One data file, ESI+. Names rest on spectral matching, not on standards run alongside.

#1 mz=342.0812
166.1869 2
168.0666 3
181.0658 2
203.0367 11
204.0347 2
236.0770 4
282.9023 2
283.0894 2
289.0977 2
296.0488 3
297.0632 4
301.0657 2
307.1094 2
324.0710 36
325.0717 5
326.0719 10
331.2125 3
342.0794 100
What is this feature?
C18H13ClFN3O, [M+H]+: alpha-Hydroxymidazolam or an isomer (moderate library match). OCc1ncc2n1-c1ccc(Cl)cc1C(c1ccccc1F)=NC2. RT = 3.0 min.
Fragment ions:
204.0347 C7H8ClFN3O+
324.0710 C18H12ClFN3+
342.0794 C18H14ClFN3O+ precursor

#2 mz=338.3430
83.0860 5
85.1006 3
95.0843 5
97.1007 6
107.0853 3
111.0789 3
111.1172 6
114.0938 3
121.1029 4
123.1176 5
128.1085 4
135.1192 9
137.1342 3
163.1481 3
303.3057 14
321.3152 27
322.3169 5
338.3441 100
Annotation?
Ion formula C22H44NO+; adduct and structure open. Likely class: Fatty Acyls. RT = 5.9 min.
Fragment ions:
83.0860 C6H11+
85.1006 C6H13+
95.0843 C7H11+
97.1007 C7H13+
107.0853 C8H11+
111.0789 C7H11O+
111.1172 C8H15+
123.1176 C9H15+
163.1481 C12H19+
303.3057 C22H39+
321.3152 C22H41O+
338.3441 C22H44NO+ precursor

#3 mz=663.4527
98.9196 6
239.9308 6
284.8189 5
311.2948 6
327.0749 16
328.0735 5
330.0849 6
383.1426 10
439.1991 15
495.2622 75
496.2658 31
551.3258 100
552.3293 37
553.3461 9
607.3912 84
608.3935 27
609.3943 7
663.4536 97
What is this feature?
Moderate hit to Tris(2,4-di-tert-butylphenyl)phosphate, CC(C)(C)c1ccc(OP(=O)(Oc2ccc(C(C)(C)C)cc2C(C)(C)C)Oc2ccc(C(C)(C)C)cc2C(C)(C)C)c(C(C)(C)C)c1; C42H63O4P as [M+H]+. The formula is firmer than the structure. Belongs to Organic acids and derivatives / Organic phosphoric acids and derivatives. RT = 6.4 min.
Fragment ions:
327.0749 C18H16O4P+
383.1426 C22H24O4P+
439.1991 C26H32O4P+
551.3258 C34H48O4P+
607.3912 C38H56O4P+
663.4536 C42H64O4P+ precursor

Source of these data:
Source: Homo sapiens
Instrument: maXis
Study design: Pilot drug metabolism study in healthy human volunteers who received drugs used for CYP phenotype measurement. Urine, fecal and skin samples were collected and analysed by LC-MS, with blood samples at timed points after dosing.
This injection: run type: standard
Project: DrugMetabolism
Tags: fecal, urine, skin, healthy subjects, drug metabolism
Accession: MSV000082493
